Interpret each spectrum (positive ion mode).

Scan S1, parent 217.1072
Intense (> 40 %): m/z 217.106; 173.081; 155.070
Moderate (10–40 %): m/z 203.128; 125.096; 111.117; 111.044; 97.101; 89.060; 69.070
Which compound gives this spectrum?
Ion formula C10H17O5+; adduct and structure open. Retention 21.2 min.
Annotated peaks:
  217.106 = C10H17O5+ (precursor)
  173.081 = C8H13O4+ loss of C2H4O
  155.070 = C8H11O3+ loss of C2H6O2
  125.096 = C8H13O+ loss of C2H4O4
  111.117 = C8H15+ loss of C2H2O5
  111.044 = C6H7O2+ loss of C4H10O3
  97.101 = C7H13+ loss of C3H4O5
  89.060 = C4H9O2+ loss of C6H8O3
  69.070 = C5H9+ loss of C5H8O5

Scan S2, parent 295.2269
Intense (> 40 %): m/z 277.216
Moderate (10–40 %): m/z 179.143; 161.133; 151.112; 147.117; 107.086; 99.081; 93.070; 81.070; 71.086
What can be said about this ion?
Ion formula C18H31O3+; adduct and structure open. Retention 21.7 min.
Annotated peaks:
  277.216 = C18H29O2+ loss of H2O
  179.143 = C12H19O+ loss of C6H12O2
  161.133 = C12H17+ loss of C6H14O3
  151.112 = C10H15O+ loss of C8H16O2
  147.117 = C11H15+ loss of C7H16O3
  107.086 = C8H11+ loss of C10H20O3
  99.081 = C6H11O+ loss of C12H20O2
  93.070 = C7H9+
  81.070 = C6H9+
  71.086 = C5H11+

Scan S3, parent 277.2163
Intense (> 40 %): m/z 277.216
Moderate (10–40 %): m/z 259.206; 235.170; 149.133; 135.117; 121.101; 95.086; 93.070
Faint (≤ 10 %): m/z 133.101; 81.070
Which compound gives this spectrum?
Ion formula C18H29O2+; adduct and structure open. Retention 20.9 min.
Annotated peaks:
  277.216 = C18H29O2+ (precursor)
  259.206 = C18H27O+ loss of H2O
  235.170 = C15H23O2+ loss of C3H6
  149.133 = C11H17+ loss of C7H12O2
  135.117 = C10H15+ loss of C8H14O2
  133.101 = C10H13+ loss of C8H16O2
  95.086 = C7H11+ loss of C11H18O2
  93.070 = C7H9+ loss of C11H20O2
  81.070 = C6H9+ loss of C12H20O2

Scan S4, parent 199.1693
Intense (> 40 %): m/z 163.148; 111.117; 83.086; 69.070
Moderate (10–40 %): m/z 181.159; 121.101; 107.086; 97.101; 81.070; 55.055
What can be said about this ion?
Likely formula C12H22O2 ([M+H]+, ion C12H23O2+). Retention 21.3 min.
Annotated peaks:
  181.159 = C12H21O+ loss of H2O
  163.148 = C12H19+ loss of 2 H2O
  111.117 = C8H15+ loss of C4H8O2
  107.086 = C8H11+ loss of C4H12O2
  97.101 = C7H13+ loss of C5H10O2
  83.086 = C6H11+ loss of C6H12O2
  81.070 = C6H9+ loss of C6H14O2
  69.070 = C5H9+ loss of C7H14O2
  55.055 = C4H7+ loss of C8H16O2

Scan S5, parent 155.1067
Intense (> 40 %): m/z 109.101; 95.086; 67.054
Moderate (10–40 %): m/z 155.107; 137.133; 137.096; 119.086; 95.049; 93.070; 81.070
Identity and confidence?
Ion formula C9H15O2+; adduct and structure open. Retention 21.0 min.
Annotated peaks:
  155.107 = C9H15O2+ (precursor)
  137.096 = C9H13O+ loss of H2O
  119.086 = C9H11+ loss of 2 H2O
  109.101 = C8H13+ loss of CH2O2
  95.086 = C7H11+ loss of C2H4O2
  95.049 = C6H7O+ loss of C3H8O
  93.070 = C7H9+ loss of C2H6O2
  81.070 = C6H9+ loss of C3H6O2
  67.054 = C5H7+ loss of C4H8O2

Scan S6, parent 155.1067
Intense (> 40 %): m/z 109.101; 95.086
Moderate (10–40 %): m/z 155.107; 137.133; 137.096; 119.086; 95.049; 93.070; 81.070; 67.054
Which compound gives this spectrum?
Likely formula C9H14O2 ([M+H]+, ion C9H15O2+). Retention 21.3 min.
Ranked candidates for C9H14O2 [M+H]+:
  5-pent-1-enyloxolan-2-one, CCCC=CC1CCC(=O)O1: 0.18
  none of these: 0.82
Annotated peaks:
  155.107 = C9H15O2+ (precursor)
  137.096 = C9H13O+ loss of H2O
  119.086 = C9H11+ loss of 2 H2O
  109.101 = C8H13+ loss of CH2O2
  95.086 = C7H11+ loss of C2H4O2
  95.049 = C6H7O+ loss of C3H8O
  93.070 = C7H9+ loss of C2H6O2
  81.070 = C6H9+ loss of C3H6O2
  67.054 = C5H7+ loss of C4H8O2

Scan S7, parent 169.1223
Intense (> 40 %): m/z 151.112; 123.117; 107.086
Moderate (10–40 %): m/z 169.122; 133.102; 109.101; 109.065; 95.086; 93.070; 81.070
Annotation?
Likely formula C10H16O2 ([M+H]+, ion C10H17O2+). Retention 21.7 min.
Annotated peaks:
  169.122 = C10H17O2+ (precursor)
  151.112 = C10H15O+ loss of H2O
  133.102 = C10H13+ loss of 2 H2O
  123.117 = C9H15+ loss of CH2O2
  109.101 = C8H13+ loss of C2H4O2
  109.065 = C7H9O+ loss of C3H8O
  107.086 = C8H11+ loss of C2H6O2
  95.086 = C7H11+ loss of C3H6O2
  93.070 = C7H9+ loss of C3H8O2
  81.070 = C6H9+ loss of C4H8O2

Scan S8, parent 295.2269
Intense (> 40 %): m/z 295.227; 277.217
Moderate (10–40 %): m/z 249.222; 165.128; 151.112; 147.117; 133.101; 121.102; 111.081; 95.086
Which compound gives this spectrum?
Ion formula C18H31O3+; adduct and structure open. Retention 21.3 min.
Annotated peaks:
  295.227 = C18H31O3+ (precursor)
  277.217 = C18H29O2+ loss of H2O
  249.222 = C17H29O+ loss of CH2O2
  165.128 = C11H17O+ loss of C7H14O2
  151.112 = C10H15O+ loss of C8H16O2
  147.117 = C11H15+ loss of C7H16O3
  133.101 = C10H13+ loss of C8H18O3
  111.081 = C7H11O+ loss of C11H20O2
  95.086 = C7H11+

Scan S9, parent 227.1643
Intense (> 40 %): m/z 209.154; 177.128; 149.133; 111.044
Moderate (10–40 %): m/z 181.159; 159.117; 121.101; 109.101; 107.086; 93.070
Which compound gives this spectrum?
Ion formula C13H23O3+; adduct and structure open. Retention 21.7 min.
Annotated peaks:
  209.154 = C13H21O2+ loss of H2O
  181.159 = C12H21O+ loss of CH2O2
  177.128 = C12H17O+ loss of CH6O2
  159.117 = C12H15+ loss of CH8O3
  149.133 = C11H17+ loss of C2H6O3
  111.044 = C6H7O2+ loss of C7H16O
  109.101 = C8H13+ loss of C5H10O3
  107.086 = C8H11+ loss of C5H12O3
  93.070 = C7H9+ loss of C6H14O3

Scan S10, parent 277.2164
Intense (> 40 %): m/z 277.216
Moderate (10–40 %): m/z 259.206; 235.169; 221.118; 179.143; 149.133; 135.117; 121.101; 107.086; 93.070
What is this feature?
Best ion formula, uncertain: C18H29O2+. Possibly formed in the source. Retention 21.4 min.
Annotated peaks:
  277.216 = C18H29O2+ (precursor)
  259.206 = C18H27O+ loss of H2O
  235.169 = C15H23O2+ loss of C3H6
  179.143 = C12H19O+ loss of C6H10O
  149.133 = C11H17+ loss of C7H12O2
  135.117 = C10H15+ loss of C8H14O2
  107.086 = C8H11+ loss of C10H18O2
  93.070 = C7H9+ loss of C11H20O2

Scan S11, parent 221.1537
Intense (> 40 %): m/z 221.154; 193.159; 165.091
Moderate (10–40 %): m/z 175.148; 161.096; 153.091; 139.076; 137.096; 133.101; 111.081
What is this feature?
Ion formula C14H21O2+; adduct and structure open. Retention 21.1 min.
Annotated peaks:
  221.154 = C14H21O2+ (precursor)
  193.159 = C13H21O+ loss of CO
  175.148 = C13H19+ loss of CH2O2
  165.091 = C10H13O2+ loss of C4H8
  161.096 = C11H13O+ loss of C3H8O
  153.091 = C9H13O2+ loss of C5H8
  139.076 = C8H11O2+ loss of C6H10
  137.096 = C9H13O+ loss of C5H8O
  133.101 = C10H13+ loss of C4H8O2
  111.081 = C7H11O+ loss of C7H10O

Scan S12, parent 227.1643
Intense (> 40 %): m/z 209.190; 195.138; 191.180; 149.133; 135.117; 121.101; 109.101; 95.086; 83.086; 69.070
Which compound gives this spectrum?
Ion formula C13H23O3+; adduct and structure open. Retention 21.3 min.
Annotated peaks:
  195.138 = C12H19O2+ loss of CH4O
  149.133 = C11H17+ loss of C2H6O3
  135.117 = C10H15+ loss of C3H8O3
  109.101 = C8H13+ loss of C5H10O3
  95.086 = C7H11+ loss of C6H12O3
  83.086 = C6H11+ loss of C7H12O3
  69.070 = C5H9+ loss of C8H14O3

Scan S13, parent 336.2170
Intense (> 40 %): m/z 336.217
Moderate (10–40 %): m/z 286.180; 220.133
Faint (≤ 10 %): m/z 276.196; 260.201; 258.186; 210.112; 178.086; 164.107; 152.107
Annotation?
Ion formula C19H30NO4+; adduct and structure open. Retention 21.4 min.
Annotated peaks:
  336.217 = C19H30NO4+ (precursor)
  286.180 = C18H24NO2+ loss of CH6O2
  276.196 = C17H26NO2+ loss of C2H4O2
  260.201 = C17H26NO+ loss of C2H4O3
  258.186 = C17H24NO+ loss of C2H6O3
  220.133 = C13H18NO2+ loss of C6H12O2
  210.112 = C11H16NO3+ loss of C8H14O
  178.086 = C10H12NO2+ loss of C9H18O2
  164.107 = C10H14NO+ loss of C9H16O3
  152.107 = C9H14NO+ loss of C10H16O3

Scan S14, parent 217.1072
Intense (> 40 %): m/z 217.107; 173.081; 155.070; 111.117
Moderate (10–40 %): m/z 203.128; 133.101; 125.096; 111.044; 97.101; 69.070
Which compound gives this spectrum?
Best ion formula, uncertain: C10H17O5+. Retention 20.9 min.
Annotated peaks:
  217.107 = C10H17O5+ (precursor)
  173.081 = C8H13O4+ loss of C2H4O
  155.070 = C8H11O3+ loss of C2H6O2
  125.096 = C8H13O+ loss of C2H4O4
  111.117 = C8H15+ loss of C2H2O5
  111.044 = C6H7O2+ loss of C4H10O3
  97.101 = C7H13+ loss of C3H4O5
  69.070 = C5H9+ loss of C5H8O5

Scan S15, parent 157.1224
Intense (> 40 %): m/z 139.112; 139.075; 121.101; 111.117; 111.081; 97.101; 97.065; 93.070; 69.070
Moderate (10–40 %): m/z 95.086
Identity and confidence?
Likely formula C9H16O2 ([M+H]+, ion C9H17O2+). Retention 20.9 min.
Ranked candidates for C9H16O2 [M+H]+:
  Hept-trans-2-en-1-yl acetate, CCCCC=CCOC(C)=O: 0.03
  hex-2-en-1-yl propanoate, CCCC=CCOC(=O)CC: 0.03
  Delta-nonalactone, CCCCC1CCCC(=O)O1: 0.03
  Allyl hexanoate, C=CCOC(=O)CCCCC: 0.03
  none of these: 0.88
Annotated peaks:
  139.112 = C9H15O+ loss of H2O
  111.117 = C8H15+ loss of CH2O2
  111.081 = C7H11O+ loss of C2H6O
  97.101 = C7H13+ loss of C2H4O2
  97.065 = C6H9O+ loss of C3H8O
  95.086 = C7H11+ loss of C2H6O2
  93.070 = C7H9+ loss of C2H8O2
  69.070 = C5H9+ loss of C4H8O2

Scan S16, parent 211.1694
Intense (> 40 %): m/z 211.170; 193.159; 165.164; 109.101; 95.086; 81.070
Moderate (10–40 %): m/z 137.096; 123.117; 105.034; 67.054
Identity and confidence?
Ion formula C13H23O2+; adduct and structure open. Retention 21.7 min.
Annotated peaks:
  211.170 = C13H23O2+ (precursor)
  193.159 = C13H21O+ loss of H2O
  165.164 = C12H21+ loss of CH2O2
  137.096 = C9H13O+ loss of C4H10O
  123.117 = C9H15+ loss of C4H8O2
  109.101 = C8H13+ loss of C5H10O2
  95.086 = C7H11+ loss of C6H12O2
  81.070 = C6H9+ loss of C7H14O2
  67.054 = C5H7+ loss of C8H16O2

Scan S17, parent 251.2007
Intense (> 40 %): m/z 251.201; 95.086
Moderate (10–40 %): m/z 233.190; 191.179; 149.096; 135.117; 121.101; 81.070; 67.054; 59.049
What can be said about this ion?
Ion formula C16H27O2+; adduct and structure open. Class: Fatty Acyls. Retention 21.2 min.
Annotated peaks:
  251.201 = C16H27O2+ (precursor)
  233.190 = C16H25O+ loss of H2O
  191.179 = C14H23+ loss of C2H4O2
  149.096 = C10H13O+ loss of C6H14O
  135.117 = C10H15+ loss of C6H12O2
  95.086 = C7H11+ loss of C9H16O2
  81.070 = C6H9+ loss of C10H18O2
  67.054 = C5H7+ loss of C11H20O2
  59.049 = C3H7O+ loss of C13H20O

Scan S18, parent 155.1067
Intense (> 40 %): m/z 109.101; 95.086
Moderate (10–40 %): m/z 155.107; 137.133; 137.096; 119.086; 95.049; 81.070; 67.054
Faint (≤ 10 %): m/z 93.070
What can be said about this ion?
Likely formula C9H14O2 ([M+H]+, ion C9H15O2+). Retention 21.7 min.
Ranked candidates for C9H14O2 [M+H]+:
  5-pent-1-enyloxolan-2-one, CCCC=CC1CCC(=O)O1: 0.18
  none of these: 0.82
Annotated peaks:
  155.107 = C9H15O2+ (precursor)
  137.096 = C9H13O+ loss of H2O
  119.086 = C9H11+ loss of 2 H2O
  109.101 = C8H13+ loss of CH2O2
  95.086 = C7H11+ loss of C2H4O2
  95.049 = C6H7O+ loss of C3H8O
  93.070 = C7H9+ loss of C2H6O2
  81.070 = C6H9+ loss of C3H6O2
  67.054 = C5H7+ loss of C4H8O2

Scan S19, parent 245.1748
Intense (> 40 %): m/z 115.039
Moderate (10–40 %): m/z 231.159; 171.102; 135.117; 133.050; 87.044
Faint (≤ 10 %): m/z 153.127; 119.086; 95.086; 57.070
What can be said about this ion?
Likely formula C13H24O4 ([M+H]+, ion C13H25O4+). Retention 21.2 min.
Ranked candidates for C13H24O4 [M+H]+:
  dibutyl pentanedioate, CCCCOC(=O)CCCC(=O)OCCCC: 0.11
  bis(2-methylpropyl) pentanedioate, CC(C)COC(=O)CCCC(=O)OCC(C)C: 0.09
  dibutyl 2-methylbutanedioate, CCCCOC(=O)CC(C)C(=O)OCCCC: 0.06
  none of these: 0.74
Annotated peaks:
  231.159 = C12H23O4+ loss of CH2
  171.102 = C9H15O3+ loss of C4H10O
  153.127 = C10H17O+ loss of C3H8O3
  135.117 = C10H15+ loss of C3H10O4
  133.050 = C5H9O4+ loss of C8H16
  119.086 = C9H11+ loss of C4H14O4
  115.039 = C5H7O3+ loss of C8H18O
  95.086 = C7H11+ loss of C6H14O4
  87.044 = C4H7O2+ loss of C9H18O2
  57.070 = C4H9+ loss of C9H16O4

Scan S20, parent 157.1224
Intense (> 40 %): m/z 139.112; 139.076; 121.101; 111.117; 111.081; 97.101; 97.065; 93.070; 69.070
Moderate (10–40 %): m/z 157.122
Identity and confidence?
Likely formula C9H16O2 ([M+H]+, ion C9H17O2+). Retention 21.2 min.
Ranked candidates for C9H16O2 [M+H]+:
  Delta-nonalactone, CCCCC1CCCC(=O)O1: 0.10
  Allyl hexanoate, C=CCOC(=O)CCCCC: 0.08
  Hept-trans-2-en-1-yl acetate, CCCCC=CCOC(C)=O: 0.06
  8-ethyloxocan-2-one, CCC1CCCCCC(=O)O1: 0.06
  -Nonanolactone, CCCCCC1CCC(=O)O1: 0.05
  none of these: 0.65
Annotated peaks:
  157.122 = C9H17O2+ (precursor)
  139.112 = C9H15O+ loss of H2O
  111.117 = C8H15+ loss of CH2O2
  111.081 = C7H11O+ loss of C2H6O
  97.101 = C7H13+ loss of C2H4O2
  97.065 = C6H9O+ loss of C3H8O
  93.070 = C7H9+ loss of C2H8O2
  69.070 = C5H9+ loss of C4H8O2

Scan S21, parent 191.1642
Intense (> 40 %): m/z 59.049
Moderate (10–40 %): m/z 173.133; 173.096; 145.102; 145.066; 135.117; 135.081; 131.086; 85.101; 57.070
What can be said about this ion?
Likely formula C10H22O3 ([M+H]+, ion C10H23O3+). Retention 20.9 min.
Annotated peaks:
  85.101 = C6H13+ loss of C4H10O3
  59.049 = C3H7O+ loss of C7H16O2
  57.070 = C4H9+ loss of C6H14O3

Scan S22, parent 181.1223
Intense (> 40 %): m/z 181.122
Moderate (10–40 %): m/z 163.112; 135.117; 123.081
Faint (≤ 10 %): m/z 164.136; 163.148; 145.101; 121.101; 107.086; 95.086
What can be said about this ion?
Ion formula C11H17O2+; adduct and structure open. Class: Benzofurans. Retention 20.9 min.
Annotated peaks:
  181.122 = C11H17O2+ (precursor)
  163.112 = C11H15O+ loss of H2O
  145.101 = C11H13+ loss of 2 H2O
  135.117 = C10H15+ loss of CH2O2
  123.081 = C8H11O+ loss of C3H6O
  107.086 = C8H11+ loss of C3H6O2
  95.086 = C7H11+ loss of C4H6O2

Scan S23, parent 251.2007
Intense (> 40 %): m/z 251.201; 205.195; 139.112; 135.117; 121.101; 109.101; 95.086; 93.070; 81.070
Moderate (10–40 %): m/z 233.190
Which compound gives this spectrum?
Ion formula C16H27O2+; adduct and structure open. Retention 20.8 min.
Annotated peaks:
  251.201 = C16H27O2+ (precursor)
  233.190 = C16H25O+ loss of H2O
  205.195 = C15H25+ loss of CH2O2
  139.112 = C9H15O+ loss of C7H12O
  135.117 = C10H15+ loss of C6H12O2
  109.101 = C8H13+ loss of C8H14O2
  95.086 = C7H11+ loss of C9H16O2
  93.070 = C7H9+ loss of C9H18O2
  81.070 = C6H9+ loss of C10H18O2

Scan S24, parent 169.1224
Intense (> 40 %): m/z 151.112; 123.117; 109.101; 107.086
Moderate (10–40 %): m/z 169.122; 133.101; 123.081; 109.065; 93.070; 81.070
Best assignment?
Likely formula C10H16O2 ([M+H]+, ion C10H17O2+). Retention 21.4 min.
Annotated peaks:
  169.122 = C10H17O2+ (precursor)
  151.112 = C10H15O+ loss of H2O
  133.101 = C10H13+ loss of 2 H2O
  123.117 = C9H15+ loss of CH2O2
  123.081 = C8H11O+ loss of C2H6O
  109.101 = C8H13+ loss of C2H4O2
  109.065 = C7H9O+ loss of C3H8O
  107.086 = C8H11+ loss of C2H6O2
  93.070 = C7H9+ loss of C3H8O2
  81.070 = C6H9+ loss of C4H8O2

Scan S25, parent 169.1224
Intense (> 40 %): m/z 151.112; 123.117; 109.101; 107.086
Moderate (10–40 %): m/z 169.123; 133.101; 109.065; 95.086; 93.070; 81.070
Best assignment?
Likely formula C10H16O2 ([M+H]+, ion C10H17O2+). Retention 21.0 min.
Annotated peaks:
  169.123 = C10H17O2+ (precursor)
  151.112 = C10H15O+ loss of H2O
  133.101 = C10H13+ loss of 2 H2O
  123.117 = C9H15+ loss of CH2O2
  109.101 = C8H13+ loss of C2H4O2
  109.065 = C7H9O+ loss of C3H8O
  107.086 = C8H11+ loss of C2H6O2
  95.086 = C7H11+ loss of C3H6O2
  93.070 = C7H9+ loss of C3H8O2
  81.070 = C6H9+ loss of C4H8O2

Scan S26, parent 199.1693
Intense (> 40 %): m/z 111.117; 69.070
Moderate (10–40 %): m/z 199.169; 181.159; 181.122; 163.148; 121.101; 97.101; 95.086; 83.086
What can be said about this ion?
Likely formula C12H22O2 ([M+H]+, ion C12H23O2+). Retention 21.7 min.
Annotated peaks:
  199.169 = C12H23O2+ (precursor)
  181.159 = C12H21O+ loss of H2O
  163.148 = C12H19+ loss of 2 H2O
  111.117 = C8H15+ loss of C4H8O2
  97.101 = C7H13+ loss of C5H10O2
  95.086 = C7H11+ loss of C5H12O2
  83.086 = C6H11+ loss of C6H12O2
  69.070 = C5H9+ loss of C7H14O2

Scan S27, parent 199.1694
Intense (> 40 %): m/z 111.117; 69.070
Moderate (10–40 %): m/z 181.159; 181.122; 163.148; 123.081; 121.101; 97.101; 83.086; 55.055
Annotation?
Ion formula C12H23O2+; adduct and structure open. Retention 21.0 min.
Annotated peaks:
  181.159 = C12H21O+ loss of H2O
  163.148 = C12H19+ loss of 2 H2O
  111.117 = C8H15+ loss of C4H8O2
  97.101 = C7H13+ loss of C5H10O2
  83.086 = C6H11+ loss of C6H12O2
  69.070 = C5H9+ loss of C7H14O2
  55.055 = C4H7+ loss of C8H16O2

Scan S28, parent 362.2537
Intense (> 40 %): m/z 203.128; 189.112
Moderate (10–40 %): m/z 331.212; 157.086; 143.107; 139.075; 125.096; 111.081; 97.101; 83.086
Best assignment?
Likely formula C18H32O6 ([M+NH4]+, ion C18H36NO6+). Class: Fatty Acyls. Retention 21.4 min.
Annotated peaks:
  331.212 = C17H31O6+ loss of CH5N
  203.128 = C10H19O4+ loss of C8H17NO2
  189.112 = C9H17O4+ loss of C9H19NO2
  157.086 = C8H13O3+
  143.107 = C8H15O2+
  139.075 = C8H11O2+
  125.096 = C8H13O+
  111.081 = C7H11O+
  97.101 = C7H13+
  83.086 = C6H11+

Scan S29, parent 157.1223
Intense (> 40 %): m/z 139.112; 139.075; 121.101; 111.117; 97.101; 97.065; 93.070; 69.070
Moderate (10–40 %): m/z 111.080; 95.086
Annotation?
Likely formula C9H16O2 ([M+H]+, ion C9H17O2+). Retention 21.6 min.
Ranked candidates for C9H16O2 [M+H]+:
  Hept-trans-2-en-1-yl acetate, CCCCC=CCOC(C)=O: 0.03
  hex-2-en-1-yl propanoate, CCCC=CCOC(=O)CC: 0.03
  Delta-nonalactone, CCCCC1CCCC(=O)O1: 0.03
  Allyl hexanoate, C=CCOC(=O)CCCCC: 0.03
  none of these: 0.88
Annotated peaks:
  139.112 = C9H15O+ loss of H2O
  111.117 = C8H15+ loss of CH2O2
  111.080 = C7H11O+ loss of C2H6O
  97.101 = C7H13+ loss of C2H4O2
  97.065 = C6H9O+ loss of C3H8O
  95.086 = C7H11+ loss of C2H6O2
  93.070 = C7H9+ loss of C2H8O2
  69.070 = C5H9+ loss of C4H8O2

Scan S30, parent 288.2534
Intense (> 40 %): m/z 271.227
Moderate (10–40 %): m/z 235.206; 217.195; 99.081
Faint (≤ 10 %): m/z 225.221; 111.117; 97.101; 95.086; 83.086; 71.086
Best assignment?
Ion formula C16H34NO3+; adduct and structure open. Retention 21.2 min.
Annotated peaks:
  271.227 = C16H31O3+ loss of NH3
  235.206 = C16H27O+ loss of 2 H2O + NH3
  225.221 = C15H29O+ loss of CH5NO2
  217.195 = C16H25+ loss of H9NO3
  111.117 = C8H15+ loss of C8H19NO3
  99.081 = C6H11O+ loss of C10H23NO2
  97.101 = C7H13+ loss of C9H21NO3
  95.086 = C7H11+ loss of C9H23NO3
  83.086 = C6H11+
  71.086 = C5H11+

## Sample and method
Source given for the study: environmental samples
Method: laboratory 24
Material: algae extract
Extract: PPL solid-phase extraction
Dataset: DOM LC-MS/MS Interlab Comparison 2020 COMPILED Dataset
